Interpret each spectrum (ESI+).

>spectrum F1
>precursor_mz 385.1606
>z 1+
- (120.0810, 5)
- (129.1024, 2)
- (140.0708, 4)
- (154.0502, 2)
- (166.0866, 7) (C9H12NO2+)
- (175.1192, 3)
- (177.1026, 4) (C10H13N2O+)
- (181.1339, 4)
- (223.1082, 12) (C11H15N2O3+)
- (224.0924, 2)
- (227.1394, 7) (C11H19N2O3+)
- (244.0974, 4)
- (255.1133, 9) (C15H15N2O2+)
- (272.1722, 16)
- (283.1080, 3)
- (285.1242, 2)
- (301.1189, 100) (C16H17N2O4+)
- (302.1224, 14)
- (313.1188, 2)
- (331.1295, 11) (C17H19N2O5+)
- (349.1401, 16) (C17H21N2O6+)
- (350.1436, 2)
Call: Ion C17H25N2O8+, likely [M+H]+ of C17H24N2O8; structure open. Class: Carboxylic acids and derivatives. (p = 0.95). tR 54 s.
Candidates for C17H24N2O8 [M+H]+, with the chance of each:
- O=C(CNCC(=O)C(O)C(O)C(O)CO)NC(Cc1ccccc1)C(=O)O (in silico): 0.11
- something else: 0.89

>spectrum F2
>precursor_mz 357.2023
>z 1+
- (110.0715, 4)
- (116.0708, 7) (C5H10NO2+)
- (129.1025, 9)
- (133.0609, 9) (C4H9N2O3+)
- (142.0865, 5) (C7H12NO2+)
- (147.0767, 6) (C5H11N2O3+)
- (150.0917, 13) (C9H12NO+)
- (155.0819, 5) (C7H11N2O2+)
- (164.1073, 21) (C10H14NO+)
- (182.1179, 6) (C10H16NO2+)
- (183.1496, 15) (C10H19N2O+)
- (194.1179, 4)
- (196.0972, 9) (C10H14NO3+)
- (196.1335, 13) (C11H18NO2+)
- (198.1127, 4) (C10H16NO3+)
- (209.0927, 6) (C10H13N2O3+)
- (210.1131, 7) (C11H16NO3+)
- (211.1446, 7) (C11H19N2O2+)
- (212.1286, 6) (C11H18NO3+)
- (226.1191, 7)
- (244.1300, 4)
- (245.1137, 7) (C10H17N2O5+)
- (263.1759, 17) (C15H23N2O2+)
- (291.1708, 5) (C16H23N2O3+)
- (309.1815, 100) (C16H25N2O4+)
- (310.1850, 8)
- (339.1917, 15) (C17H27N2O5+)
- (357.2026, 8) (C17H29N2O6+ (precursor))
Call: Tentative composition C17H29N2O6+. (p = 0.75). tR 57 s.

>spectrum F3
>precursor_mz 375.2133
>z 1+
- (102.0552, 4) (C4H8NO2+)
- (110.0715, 4)
- (128.1073, 4)
- (129.1025, 8)
- (130.0501, 4) (C5H8NO3+)
- (132.1020, 5) (C6H14NO2+)
- (133.0609, 4)
- (150.0916, 5) (C9H12NO+)
- (164.1074, 8) (C10H14NO+)
- (182.1179, 4)
- (194.1180, 4)
- (196.0971, 8) (C10H14NO3+)
- (196.1334, 11) (C11H18NO2+)
- (210.1129, 6) (C11H16NO3+)
- (212.1284, 4) (C11H18NO3+)
- (216.1235, 5) (C10H18NO4+)
- (217.0826, 6) (C8H13N2O5+)
- (229.1187, 4)
- (230.1393, 9) (C11H20NO4+)
- (231.1708, 13) (C11H23N2O3+)
- (245.0772, 4)
- (263.1760, 10) (C15H23N2O2+)
- (291.1705, 4)
- (309.1815, 100) (C16H25N2O4+)
- (310.1849, 11)
- (321.1812, 4) (C17H25N2O4+)
- (339.1922, 17) (C17H27N2O5+)
- (357.2029, 18) (C17H29N2O6+)
Call: Ion C17H31N2O7+, likely [M+H]+ of C17H30N2O7; structure open. (p = 0.78). tR 59 s.

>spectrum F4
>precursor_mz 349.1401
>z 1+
- (110.0715, 16)
- (116.0708, 84) (C5H10NO2+)
- (130.0654, 18) (C9H8N+)
- (132.1023, 15) (C6H14NO2+)
- (136.0760, 34) (C8H10NO+)
- (140.1072, 15) (C8H14NO+)
- (144.0811, 22) (C10H10N+)
- (156.0817, 25) (C11H10N+)
- (166.0866, 18) (C9H12NO2+)
- (171.0768, 30) (C7H11N2O3+)
- (173.1288, 34)
- (188.0710, 63) (C11H10NO2+)
- (189.0872, 43) (C7H13N2O4+)
- (201.1238, 15) (C9H17N2O3+)
- (202.0865, 30) (C12H12NO2+)
- (207.1133, 54) (C11H15N2O2+)
- (217.0823, 36) (C8H13N2O5+)
- (218.0666, 19) (C8H12NO6+)
- (229.0977, 100) (C13H13N2O2+)
- (244.1185, 15) (C11H18NO5+)
- (255.1132, 21) (C15H15N2O2+)
- (258.1129, 37) (C15H16NO3+)
- (276.1236, 33) (C15H18NO4+)
- (285.0766, 19) (C16H13O5+)
- (301.1190, 53) (C16H17N2O4+)
- (331.1295, 26) (C17H19N2O5+)
- (332.1137, 76) (C17H18NO6+)
- (349.1384, 37) (C17H21N2O6+ (precursor))
Call: The ion is C17H21N2O6+. (p = 1.00). tR 60 s.

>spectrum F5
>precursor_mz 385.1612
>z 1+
- (120.0810, 3)
- (129.1024, 2)
- (140.0710, 2)
- (166.0867, 5) (C9H12NO2+)
- (175.1192, 2)
- (177.1026, 3)
- (179.1182, 2)
- (180.1023, 3)
- (181.1339, 6) (C10H17N2O+)
- (207.1130, 2)
- (223.1082, 7) (C11H15N2O3+)
- (224.0923, 3)
- (227.1395, 10) (C11H19N2O3+)
- (244.0973, 4)
- (255.1134, 12) (C15H15N2O2+)
- (272.1722, 7)
- (301.1189, 100) (C16H17N2O4+)
- (302.1222, 14)
- (331.1295, 7) (C17H19N2O5+)
- (342.2035, 2)
- (349.1401, 10) (C17H21N2O6+)
Call: Ion C17H25N2O8+, likely [M+H]+ of C17H24N2O8; structure open. Class: Carboxylic acids and derivatives. (p = 0.93). tR 60 s.
Candidates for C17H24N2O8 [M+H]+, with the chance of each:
- O=C(CNCC(=O)C(O)C(O)C(O)CO)NC(Cc1ccccc1)C(=O)O (in silico): 0.11
- something else: 0.89

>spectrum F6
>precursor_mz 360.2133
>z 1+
- (128.0820, 3)
- (129.1024, 51)
- (130.0501, 9) (C5H8NO3+)
- (130.0864, 13) (C6H12NO2+)
- (130.1057, 2)
- (147.0766, 14) (C5H11N2O3+)
- (147.1130, 30) (C6H15N2O2+)
- (183.1495, 2)
- (185.0924, 3)
- (186.1128, 15) (C9H16NO3+)
- (199.1806, 2)
- (207.1132, 5)
- (210.0763, 5)
- (214.1076, 3)
- (225.1238, 100) (C11H17N2O3+)
- (226.1274, 8)
- (228.1711, 4)
- (229.1552, 4)
- (243.1343, 9) (C11H19N2O4+)
- (246.1817, 39) (C11H24N3O3+)
- (247.1855, 3)
- (261.1449, 8) (C11H21N2O5+)
- (269.1137, 2)
- (289.1512, 2)
- (324.1923, 3)
- (342.2029, 13) (C16H28N3O5+)
- (360.2130, 30) (C16H30N3O6+ (precursor))
Call: Ion C16H30N3O6+, likely [M+H]+ of C16H29N3O6; structure open. (p = 0.99). tR 63 s.

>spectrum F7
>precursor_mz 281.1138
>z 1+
- (108.0810, 3)
- (120.0810, 62)
- (121.0843, 4)
- (129.1025, 4)
- (130.0865, 4)
- (136.0760, 8)
- (166.0866, 100) (C9H12NO2+ from *NC(Cc1ccccc1)C(=O)O)
- (167.0899, 7)
- (175.0869, 27) (C10H11N2O+)
- (182.0814, 3)
- (190.0863, 3) (C11H12NO2+)
- (200.0708, 38) (C12H10NO2+)
- (201.0743, 3)
- (207.0768, 5)
- (217.0976, 9) (C12H13N2O2+)
- (218.0817, 4) (C12H12NO3+)
- (220.1337, 4)
- (221.0926, 24) (C11H13N2O3+ from *C(N)C(=O)NC(Cc1ccccc1)C(=O)O)
- (228.0658, 4) (C13H10NO3+)
- (235.1081, 45) (C12H15N2O3+)
- (236.1116, 3)
- (237.1600, 5)
- (245.0925, 5) (C13H13N2O3+)
- (246.0766, 31) (C13H12NO4+)
- (247.0798, 3)
- (262.1293, 5)
- (263.1029, 6) (C13H15N2O4+)
- (281.1136, 12) (C13H17N2O5+ (precursor))
Call: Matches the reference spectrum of Asp-Phe. Formula C13H16N2O5, ion [M+H]+, structure c1cccc(CC(NC(=O)C(N)CC(=O)O)C(=O)O)c1. Compound class: Organic acids and derivatives / Carboxylic acids and derivatives. tR 64 s.

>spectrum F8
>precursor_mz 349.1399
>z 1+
- (110.0714, 35)
- (116.0708, 100) (C5H10NO2+)
- (129.1024, 41)
- (136.0760, 54) (C8H10NO+)
- (166.0865, 31) (C9H12NO2+)
- (168.0659, 25) (C8H10NO3+)
- (171.0768, 35) (C7H11N2O3+)
- (188.0707, 37) (C11H10NO2+)
- (189.0874, 33) (C7H13N2O4+)
- (192.0658, 27) (C10H10NO3+)
- (202.0867, 28) (C12H12NO2+)
- (207.1133, 58) (C11H15N2O2+)
- (210.0764, 45) (C10H12NO4+)
- (217.0826, 43) (C8H13N2O5+)
- (229.0981, 80) (C13H13N2O2+)
- (238.0712, 28) (C11H12NO5+)
- (244.1189, 38) (C11H18NO5+)
- (251.9958, 30)
- (255.1132, 29) (C15H15N2O2+)
- (258.1130, 33) (C15H16NO3+)
- (276.1230, 25) (C15H18NO4+)
- (286.1292, 32)
- (301.1187, 48) (C16H17N2O4+)
- (312.1095, 26)
- (330.1190, 32)
- (331.1297, 76) (C17H19N2O5+)
- (332.1133, 64) (C17H18NO6+)
- (349.1383, 54) (C17H21N2O6+ (precursor))
Call: Tentative composition C17H21N2O6+. (p = 0.84). tR 66 s.

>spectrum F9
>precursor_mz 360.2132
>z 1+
- (116.0710, 3)
- (128.0820, 6) (C5H10N3O+)
- (129.1024, 63)
- (130.0502, 13) (C5H8NO3+)
- (130.0865, 20) (C6H12NO2+)
- (147.0767, 16) (C5H11N2O3+)
- (147.1131, 43) (C6H15N2O2+)
- (168.1024, 4)
- (184.0970, 4)
- (186.1128, 20) (C9H16NO3+)
- (199.1808, 4) (C11H23N2O+)
- (207.1132, 6)
- (210.0766, 7)
- (212.0920, 5) (C10H14NO4+)
- (214.1077, 5) (C10H16NO4+)
- (225.1238, 100) (C11H17N2O3+)
- (226.1274, 8)
- (228.1713, 7) (C11H22N3O2+)
- (229.1552, 5) (C11H21N2O3+)
- (243.1345, 11) (C11H19N2O4+)
- (246.1817, 52) (C11H24N3O3+)
- (247.1851, 4)
- (261.1452, 8) (C11H21N2O5+)
- (269.1138, 6)
- (289.1512, 5)
- (324.1084, 4)
- (342.2029, 15) (C16H28N3O5+)
- (360.2136, 38) (C16H30N3O6+ (precursor))
Call: Ion C16H30N3O6+, likely [M+H]+ of C16H29N3O6; structure open. (p = 0.99). tR 68 s.

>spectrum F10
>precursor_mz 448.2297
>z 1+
- (110.0715, 7) (C5H8N3+)
- (128.0709, 5) (C6H10NO2+)
- (129.1025, 27)
- (130.0500, 5) (C5H8NO3+)
- (130.0864, 5) (C6H12NO2+)
- (132.1022, 4) (C6H14NO2+)
- (147.0766, 6) (C5H11N2O3+)
- (175.1192, 6)
- (188.0710, 5) (C11H10NO2+)
- (205.0974, 12) (C11H13N2O2+)
- (214.1079, 5) (C10H16NO4+)
- (232.1183, 13) (C10H18NO5+)
- (233.0927, 13) (C12H13N2O3+)
- (249.1239, 6)
- (253.1185, 4) (C12H17N2O4+)
- (263.1033, 6)
- (267.1343, 6) (C13H19N2O4+)
- (286.1766, 10) (C13H24N3O4+)
- (297.1448, 6) (C14H21N2O5+)
- (309.1804, 7) (C16H25N2O4+)
- (364.1874, 100) (C18H26N3O5+)
- (365.1907, 17)
- (376.1870, 13) (C19H26N3O5+)
- (394.1979, 33) (C19H28N3O6+)
- (395.2011, 5)
- (412.2085, 91) (C19H30N3O7+)
- (413.2117, 15)
- (430.2200, 5) (C19H32N3O8+)
Call: Ion C19H34N3O9+, likely [M+H]+ of C19H33N3O9; structure open. Class: Carboxylic acids and derivatives. (p = 0.92). tR 69 s.

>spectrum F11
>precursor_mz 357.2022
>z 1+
- (110.0714, 5)
- (116.0708, 8) (C5H10NO2+)
- (129.1024, 10)
- (132.1020, 5) (C6H14NO2+)
- (133.0610, 5) (C4H9N2O3+)
- (150.0916, 38) (C9H12NO+)
- (159.0892, 5)
- (164.1073, 10) (C10H14NO+)
- (180.1021, 7) (C10H14NO2+)
- (182.1178, 16) (C10H16NO2+)
- (183.1495, 10) (C10H19N2O+)
- (187.1081, 5) (C8H15N2O3+)
- (197.1287, 4) (C10H17N2O2+)
- (198.1127, 8) (C10H16NO3+)
- (199.1079, 15) (C9H15N2O3+)
- (210.1129, 19) (C11H16NO3+)
- (211.1443, 6) (C11H19N2O2+)
- (227.1030, 13) (C10H15N2O4+)
- (232.1450, 9)
- (243.1343, 9) (C11H19N2O4+)
- (258.1340, 5) (C12H20NO5+)
- (263.1759, 12) (C15H23N2O2+)
- (291.1707, 8) (C16H23N2O3+)
- (309.1813, 100) (C16H25N2O4+)
- (310.1848, 10)
- (321.1816, 6) (C17H25N2O4+)
- (339.1917, 24) (C17H27N2O5+)
- (357.2021, 23) (C17H29N2O6+ (precursor))
Call: The ion is C17H29N2O6+. Class: Carboxylic acids and derivatives. (p = 0.98). tR 71 s.

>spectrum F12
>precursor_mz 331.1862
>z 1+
- (106.0500, 2)
- (110.0715, 2)
- (116.0707, 3)
- (129.1024, 5)
- (155.0817, 3)
- (168.0659, 2)
- (169.0976, 3)
- (173.0925, 3)
- (175.1190, 4)
- (184.0970, 9) (C9H14NO3+)
- (187.1080, 10) (C8H15N2O3+)
- (187.1442, 2)
- (197.1286, 3)
- (212.0920, 8) (C10H14NO4+)
- (215.1031, 6) (C9H15N2O4+)
- (223.1444, 28) (C12H19N2O2+)
- (224.1486, 2)
- (233.1137, 4) (C9H17N2O5+)
- (267.1342, 3)
- (295.1293, 21)
- (295.1647, 3)
- (296.1327, 3)
- (313.1400, 11)
- (313.1762, 100) (C15H25N2O5+)
- (314.1799, 12)
- (331.1868, 22) (C15H27N2O6+ (precursor))
Call: Tentative composition C15H27N2O6+. (p = 0.84). tR 73 s.

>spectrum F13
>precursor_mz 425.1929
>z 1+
- (196.0970, 4)
- (214.1076, 4) (C10H16NO4+)
- (244.0972, 2)
- (263.1396, 14) (C14H19N2O3+)
- (292.1183, 2)
- (341.1527, 13)
- (371.1629, 8)
- (389.1713, 100) (C20H25N2O6+)
- (390.1745, 15)
- (407.1820, 9) (C20H27N2O7+)
Call: Ion C20H29N2O8+, likely [M+H]+ of C20H28N2O8; structure open. Class: Carboxylic acids and derivatives. (p = 0.95). tR 74 s.
Candidates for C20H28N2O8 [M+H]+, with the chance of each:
- O=C(O)C(Cc1ccccc1)NC(=O)C1CCCN1CC(=O)C(O)C(O)C(O)CO (in silico): 0.07
- O=C(O)C(Cc1ccccc1)NC(=O)C1CCCN1CC1(O)OC(CO)C(O)C1O (in silico): 0.06
- something else: 0.87

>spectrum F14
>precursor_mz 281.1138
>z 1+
- (108.0809, 7)
- (109.0763, 5)
- (110.0967, 6)
- (120.0810, 100)
- (121.0842, 5)
- (129.1025, 4)
- (130.0865, 9)
- (136.0760, 10)
- (152.0709, 6)
- (154.0865, 5)
- (166.0866, 93) (C9H12NO2+)
- (167.0898, 6)
- (175.0868, 6) (C10H11N2O+)
- (176.1437, 5)
- (182.0814, 5)
- (189.1024, 8) (C11H13N2O+)
- (193.9304, 5)
- (200.0709, 12) (C12H10NO2+)
- (218.0815, 8) (C12H12NO3+)
- (220.1337, 12)
- (221.0925, 7) (C11H13N2O3+)
- (235.1082, 92) (C12H15N2O3+)
- (235.1442, 5)
- (236.1118, 5)
- (237.1603, 16)
- (246.0765, 9) (C13H12NO4+)
- (263.1400, 5)
- (281.1138, 20) (C13H17N2O5+ (precursor))
Call: Tentative: Asp-Phe (C13H16N2O5, [M+H]+), NC(CC(=O)O)C(=O)NC(Cc1ccccc1)C(=O)O, or a close isomer. (Organic acids and derivatives / Carboxylic acids and derivatives). tR 74 s.

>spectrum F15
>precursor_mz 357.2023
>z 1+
- (110.0715, 7)
- (116.0707, 7) (C5H10NO2+)
- (126.0915, 8) (C7H12NO+)
- (129.1024, 12)
- (130.0865, 6) (C6H12NO2+)
- (132.1021, 7) (C6H14NO2+)
- (133.0610, 7) (C4H9N2O3+)
- (142.1230, 7) (C8H16NO+)
- (150.0916, 38) (C9H12NO+)
- (164.1073, 8) (C10H14NO+)
- (180.1022, 8) (C10H14NO2+)
- (182.1179, 18) (C10H16NO2+)
- (183.1494, 11) (C10H19N2O+)
- (187.1081, 7) (C8H15N2O3+)
- (197.1288, 6) (C10H17N2O2+)
- (198.1128, 10) (C10H16NO3+)
- (199.1079, 8) (C9H15N2O3+)
- (210.1128, 22) (C11H16NO3+)
- (225.1237, 6) (C11H17N2O3+)
- (227.1031, 9) (C10H15N2O4+)
- (232.1451, 10) (C15H20O2+•)
- (243.1345, 11) (C11H19N2O4+)
- (263.1761, 11) (C15H23N2O2+)
- (291.1706, 10) (C16H23N2O3+)
- (309.1814, 100) (C16H25N2O4+)
- (310.1850, 11)
- (339.1916, 26) (C17H27N2O5+)
- (357.2014, 17) (C17H29N2O6+ (precursor))
Call: The ion is C17H29N2O6+. Class: Carboxylic acids and derivatives. (p = 0.98). tR 77 s.

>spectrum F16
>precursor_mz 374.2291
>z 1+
- (116.0709, 3)
- (129.1024, 48)
- (130.0865, 42) (C6H12NO2+)
- (147.1130, 96) (C6H15N2O2+)
- (148.1161, 3)
- (150.0917, 6) (C9H12NO+)
- (154.0864, 4)
- (175.1193, 3)
- (182.1179, 13) (C10H16NO2+)
- (200.1284, 34) (C10H18NO3+)
- (210.1127, 7) (C11H16NO3+)
- (216.1236, 7) (C10H18NO4+)
- (225.1238, 15) (C11H17N2O3+)
- (228.1236, 7) (C11H18NO4+)
- (231.1707, 7) (C11H23N2O3+)
- (242.1868, 13) (C12H24N3O2+)
- (243.1344, 7) (C11H19N2O4+)
- (243.1707, 3)
- (260.1974, 100) (C12H26N3O3+)
- (261.2009, 10)
- (291.1708, 3)
- (309.1814, 46) (C16H25N2O4+)
- (321.1815, 4)
- (329.1349, 11)
- (339.1922, 15) (C17H27N2O5+)
- (356.2181, 9) (C17H30N3O5+)
- (357.2029, 9) (C17H29N2O6+)
- (374.2285, 42) (C17H32N3O6+ (precursor))
Call: Ion C17H32N3O6+, likely [M+H]+ of C17H31N3O6; structure open. (p = 0.98). tR 77 s.

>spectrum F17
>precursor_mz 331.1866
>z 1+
- (184.0971, 6) (C9H14NO3+)
- (187.1079, 3)
- (212.0920, 4) (C10H14NO4+)
- (223.1445, 27) (C12H19N2O2+)
- (224.1481, 2)
- (295.1294, 14)
- (295.1653, 4)
- (313.1400, 7)
- (313.1762, 100) (C15H25N2O5+)
- (314.1796, 11)
- (331.1866, 20) (C15H27N2O6+ (precursor))
Call: Tentative composition C15H27N2O6+. (p = 0.84). tR 78 s.

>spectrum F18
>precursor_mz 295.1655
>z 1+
- (120.0809, 18)
- (126.0914, 3)
- (129.1024, 5)
- (132.1019, 3)
- (136.0759, 41) (C8H10NO+)
- (137.0792, 9)
- (139.0392, 4)
- (164.0708, 3)
- (165.0549, 28) (C9H9O3+)
- (166.0582, 5)
- (166.0865, 20) (C9H12NO2+)
- (182.0814, 100) (C9H12NO3+)
- (183.0848, 13)
- (191.1182, 6) (C11H15N2O+)
- (209.1287, 12) (C11H17N2O2+)
- (230.1391, 4) (C11H20NO4+)
- (230.9356, 3)
- (231.1133, 12) (C13H15N2O2+)
- (248.1117, 12)
- (249.1132, 3)
- (249.1601, 10) (C14H21N2O2+)
- (251.1758, 5) (C14H23N2O2+)
- (252.1704, 3)
- (258.1340, 7)
- (259.0817, 6)
- (276.1448, 11)
- (277.1184, 7)
- (295.1657, 58) (C15H23N2O4+ (precursor))
Call: Ion C15H23N2O4+, likely [M+H]+ of C15H22N2O4; structure open. Class: Carboxylic acids and derivatives. (p = 0.95). tR 78 s.
Candidates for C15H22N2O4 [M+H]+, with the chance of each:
- H-Leu-Tyr-OH, CC(C)CC(N)C(=O)NC(Cc1ccc(O)cc1)C(=O)O: 0.08
- Ile-Tyr, CCC(C)C(N)C(=O)NC(Cc1ccc(O)cc1)C(=O)O: 0.07
- 2-(6-aminohexanoylamino)-3-(4-hydroxyphenyl)propanoic acid, NCCCCCC(=O)NC(Cc1ccc(O)cc1)C(=O)O: 0.05
- something else: 0.80

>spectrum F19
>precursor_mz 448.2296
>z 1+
- (129.1024, 9)
- (130.0865, 3)
- (183.1492, 3)
- (196.0974, 5) (C10H14NO3+)
- (205.0976, 3)
- (211.1446, 4)
- (214.1077, 5) (C10H16NO4+)
- (225.1238, 3)
- (232.1185, 8) (C10H18NO5+)
- (243.1341, 2)
- (249.1238, 3)
- (263.1759, 3)
- (267.1346, 8) (C13H19N2O4+)
- (286.1763, 7) (C13H24N3O4+)
- (291.1708, 4)
- (297.1447, 5) (C14H21N2O5+)
- (301.1546, 5) (C17H21N2O3+)
- (309.1814, 7) (C16H25N2O4+)
- (319.1662, 2)
- (337.1759, 5) (C17H25N2O5+)
- (364.1874, 62) (C18H26N3O5+)
- (365.1907, 10)
- (376.1873, 10) (C19H26N3O5+)
- (394.1980, 26) (C19H28N3O6+)
- (395.2012, 4)
- (412.2086, 100) (C19H30N3O7+)
- (413.2120, 15)
- (430.2180, 5) (C19H32N3O8+)
Call: Ion C19H34N3O9+, likely [M+H]+ of C19H33N3O9; structure open. Class: Carboxylic acids and derivatives. (p = 0.96). tR 81 s.

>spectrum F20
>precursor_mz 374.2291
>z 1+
- (116.0707, 9) (C5H10NO2+)
- (126.0916, 8) (C7H12NO+)
- (129.1024, 62)
- (130.0864, 43) (C6H12NO2+)
- (147.1130, 100) (C6H15N2O2+)
- (150.0916, 9) (C9H12NO+)
- (173.1287, 9) (C8H17N2O2+)
- (182.1179, 13) (C10H16NO2+)
- (199.1807, 20) (C11H23N2O+)
- (200.1283, 33) (C10H18NO3+)
- (210.1127, 12) (C11H16NO3+)
- (225.1237, 19) (C11H17N2O3+)
- (228.1236, 10) (C11H18NO4+)
- (230.1390, 14) (C11H20NO4+)
- (231.1708, 8) (C11H23N2O3+)
- (242.1867, 11) (C12H24N3O2+)
- (260.1973, 90) (C12H26N3O3+)
- (261.1449, 11) (C11H21N2O5+)
- (261.2010, 8)
- (307.1658, 9) (C16H23N2O4+)
- (308.1690, 8)
- (309.1814, 64) (C16H25N2O4+)
- (329.1349, 21)
- (339.1922, 13) (C17H27N2O5+)
- (355.1868, 9)
- (356.1919, 7)
- (356.2185, 9) (C17H30N3O5+)
- (374.2289, 46) (C17H32N3O6+ (precursor))
Call: Ion C17H32N3O6+, likely [M+H]+ of C17H31N3O6; structure open. (p = 0.96). tR 83 s.

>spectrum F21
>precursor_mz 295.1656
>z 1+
- (119.0493, 3) (C8H7O+)
- (120.0809, 3)
- (121.0649, 2) (C8H9O+)
- (129.1024, 2)
- (132.1021, 4) (C6H14NO2+)
- (136.0759, 100) (C8H10NO+)
- (137.0791, 6)
- (165.0549, 8)
- (166.0865, 3) (C9H12NO2+)
- (182.0815, 30)
- (183.0849, 3)
- (249.1602, 7) (C14H21N2O2+)
- (250.1442, 2) (C14H20NO3+)
- (295.1655, 17) (C15H23N2O4+ (precursor))
Call: [M+H]+ of C15H22N2O4. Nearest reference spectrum H-Tyr-Leu-OH, CC(C)CC(NC(=O)C(N)Cc1ccc(O)cc1)C(=O)O; the fit is partial, so an isomer is as likely. Ambiguous: H-Tyr-Ile-OH (CCC(C)C(NC(=O)C(N)Cc1ccc(O)cc1)C(=O)O) fits too. Belongs to Organic acids and derivatives > Carboxylic acids and derivatives. tR 84 s.

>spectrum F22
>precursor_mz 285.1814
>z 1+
- (126.0915, 100) (C7H12NO+)
- (127.0947, 4)
- (142.1229, 36) (C8H16NO+)
- (183.1494, 6) (C10H19N2O+)
- (239.1758, 2)
- (285.1813, 26) (C14H25N2O4+ (precursor))
Call: Ion C14H25N2O4+, likely [M+H]+ of C14H24N2O4; structure open. (p = 0.95). tR 85 s.

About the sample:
Organism: Bacillus sp. YR335
Mass spectrometer: Q Exactive
Sample metadata: extract: methanol-water (1:1); strain: Bacillus sp. YR335; medium: R2A; method: C18 reverse phase, positive mode, Q Exactive; material: culture supernatant
Title: Populus trees 153 microbial isolates
